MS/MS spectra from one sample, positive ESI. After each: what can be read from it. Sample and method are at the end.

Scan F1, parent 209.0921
70.0656/301 [C4H8N+ (loss of C6H5NO3)]  87.0446/563 [C4H7O2+ (loss of C6H6N2O)]  122.0608/117 [C7H8NO+ (loss of C3H5NO2)]
123.0642/238  123.0925/581 [C7H11N2+ (loss of C3H2O3)]  139.0512/84 [C6H7N2O2+ (loss of C4H6O)]
163.0878/69 [C9H11N2O+ (loss of CH2O2)]  181.0986/129 [C9H13N2O2+ (loss of CO)]  191.0823/271 [C10H11N2O2+ (loss of H2O)]
209.0936/1000 [precursor]
Annotation: The ion is C10H13N2O3+. CE 30.

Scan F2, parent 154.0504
94.0655/88  95.0610/83  108.0451/85 [C6H6NO+ (loss of CH2O2)]
108.0814/143  112.0765/131  126.0558/1000 [C6H8NO2+ (loss of CO)]
126.0922/216  136.0403/210 [C7H6NO2+ (loss of H2O)]  136.0766/333
154.0512/943 [precursor]
Annotation: Ion C7H8NO3+, likely [M+H]+ of C7H7NO3; structure open. CE 40.
Structure candidates for C7H7NO3 [M+H]+, most likely first: 5-Aminosalicylic acid, Nc1ccc(O)c(C(=O)O)c1 (0.21); 3-Hydroxyanthranilic acid, Nc1c(O)cccc1C(=O)O (0.05); not listed (0.74)

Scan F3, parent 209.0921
70.0656/310 [C4H8N+ (loss of C6H5NO3)]  84.0814/96 [C5H10N+ (loss of C5H3NO3)]  87.0446/670 [C4H7O2+ (loss of C6H6N2O)]
122.0608/114 [C7H8NO+ (loss of C3H5NO2)]  123.0641/227  123.0925/654 [C7H11N2+ (loss of C3H2O3)]
132.0488/90  181.0979/126 [C9H13N2O2+ (loss of CO)]  191.0823/273 [C10H11N2O2+ (loss of H2O)]
209.0929/1000 [precursor]
Annotation: The ion is C10H13N2O3+. CE 30.

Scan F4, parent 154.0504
98.0608/66 [C5H8NO+ (loss of C2O2)]  108.0451/76 [C6H6NO+ (loss of CH2O2)]  108.0815/147
112.0763/114  126.0558/1000 [C6H8NO2+ (loss of CO)]  126.0922/167
136.0402/178 [C7H6NO2+ (loss of H2O)]  136.0766/365  139.0637/75
154.0512/833 [precursor]
Annotation: Ion C7H8NO3+, likely [M+H]+ of C7H7NO3; structure open. CE 40.
Structure candidates for C7H7NO3 [M+H]+, most likely first: 5-Aminosalicylic acid, Nc1ccc(O)c(C(=O)O)c1 (0.21); 3-Hydroxyanthranilic acid, Nc1c(O)cccc1C(=O)O (0.05); not listed (0.74)

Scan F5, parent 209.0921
70.0656/258 [C4H8N+ (loss of C6H5NO3)]  71.0496/72 [C4H7O+ (loss of C6H6N2O2)]  87.0446/166 [C4H7O2+ (loss of C6H6N2O)]
122.0609/108 [C7H8NO+ (loss of C3H5NO2)]  123.0642/173  123.0925/181 [C7H11N2+ (loss of C3H2O3)]
139.0512/94 [C6H7N2O2+ (loss of C4H6O)]  181.0986/78 [C9H13N2O2+ (loss of CO)]  191.0830/184 [C10H11N2O2+ (loss of H2O)]
209.0938/1000 [precursor]
Annotation: The ion is C10H13N2O3+. CE 30.

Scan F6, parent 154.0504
94.0658/90  95.0609/92  108.0451/102 [C6H6NO+ (loss of CH2O2)]
108.0815/164  112.0765/135  126.0558/867 [C6H8NO2+ (loss of CO)]
126.0922/206  136.0403/229 [C7H6NO2+ (loss of H2O)]  136.0766/339
154.0512/1000 [precursor]
Annotation: Ion C7H8NO3+, likely [M+H]+ of C7H7NO3; structure open. CE 40.
Structure candidates for C7H7NO3 [M+H]+, most likely first: 5-Aminosalicylic acid, Nc1ccc(O)c(C(=O)O)c1 (0.21); 3-Hydroxyanthranilic acid, Nc1c(O)cccc1C(=O)O (0.05); not listed (0.74)

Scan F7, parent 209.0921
70.0656/288 [C4H8N+ (loss of C6H5NO3)]  87.0446/244 [C4H7O2+ (loss of C6H6N2O)]  114.0921/76
122.0609/118 [C7H8NO+ (loss of C3H5NO2)]  123.0641/161  123.0925/263 [C7H11N2+ (loss of C3H2O3)]
139.0511/83 [C6H7N2O2+ (loss of C4H6O)]  181.0984/97 [C9H13N2O2+ (loss of CO)]  191.0829/187 [C10H11N2O2+ (loss of H2O)]
209.0937/1000 [precursor]
Annotation: The ion is C10H13N2O3+. CE 30.

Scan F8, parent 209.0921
70.0656/329 [C4H8N+ (loss of C6H5NO3)]  84.0814/90 [C5H10N+ (loss of C5H3NO3)]  87.0446/824 [C4H7O2+ (loss of C6H6N2O)]
122.0609/126 [C7H8NO+ (loss of C3H5NO2)]  123.0642/226  123.0925/768 [C7H11N2+ (loss of C3H2O3)]
132.0486/118  181.0985/132 [C9H13N2O2+ (loss of CO)]  191.0824/356 [C10H11N2O2+ (loss of H2O)]
209.0936/1000 [precursor]
Annotation: The ion is C10H13N2O3+. CE 30.

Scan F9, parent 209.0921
70.0656/321 [C4H8N+ (loss of C6H5NO3)]  84.0813/98 [C5H10N+ (loss of C5H3NO3)]  87.0446/457 [C4H7O2+ (loss of C6H6N2O)]
122.0608/122 [C7H8NO+ (loss of C3H5NO2)]  123.0642/204  123.0925/415 [C7H11N2+ (loss of C3H2O3)]
139.0511/70 [C6H7N2O2+ (loss of C4H6O)]  181.0985/126 [C9H13N2O2+ (loss of CO)]  191.0829/255 [C10H11N2O2+ (loss of H2O)]
209.0937/1000 [precursor]
Annotation: The ion is C10H13N2O3+. CE 30.

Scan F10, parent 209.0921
70.0656/265 [C4H8N+ (loss of C6H5NO3)]  84.0813/74 [C5H10N+ (loss of C5H3NO3)]  87.0446/1000 [C4H7O2+ (loss of C6H6N2O)]
122.0609/127 [C7H8NO+ (loss of C3H5NO2)]  123.0641/176  123.0925/976 [C7H11N2+ (loss of C3H2O3)]
132.0487/594  181.0985/131 [C9H13N2O2+ (loss of CO)]  191.0824/318 [C10H11N2O2+ (loss of H2O)]
209.0936/890 [precursor]
Annotation: The ion is C10H13N2O3+. CE 30.

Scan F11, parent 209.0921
70.0656/315 [C4H8N+ (loss of C6H5NO3)]  84.0813/77 [C5H10N+ (loss of C5H3NO3)]  87.0446/305 [C4H7O2+ (loss of C6H6N2O)]
122.0609/111 [C7H8NO+ (loss of C3H5NO2)]  123.0642/198  123.0925/325 [C7H11N2+ (loss of C3H2O3)]
139.0511/83 [C6H7N2O2+ (loss of C4H6O)]  181.0985/92 [C9H13N2O2+ (loss of CO)]  191.0822/212 [C10H11N2O2+ (loss of H2O)]
209.0936/1000 [precursor]
Annotation: The ion is C10H13N2O3+. CE 30.

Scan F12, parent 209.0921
70.0656/308 [C4H8N+ (loss of C6H5NO3)]  87.0446/1000 [C4H7O2+ (loss of C6H6N2O)]  100.0764/87 [C5H10NO+ (loss of C5H3NO2)]
122.0609/129 [C7H8NO+ (loss of C3H5NO2)]  123.0641/241  123.0925/986 [C7H11N2+ (loss of C3H2O3)]
132.0487/341  181.0980/127 [C9H13N2O2+ (loss of CO)]  191.0825/363 [C10H11N2O2+ (loss of H2O)]
209.0931/875 [precursor]
Annotation: The ion is C10H13N2O3+. CE 30.

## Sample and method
MS platform: Thermo Orbitrap Exploris 480
Material: feces
Extract: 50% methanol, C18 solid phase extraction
Clinical group: healthy control
This injection: chromatography: Reversed phase; CORTECS UPLC T3 (50 x 2.1mm, 1.6um); condition: Control; sample source: Fecal sample
Dataset: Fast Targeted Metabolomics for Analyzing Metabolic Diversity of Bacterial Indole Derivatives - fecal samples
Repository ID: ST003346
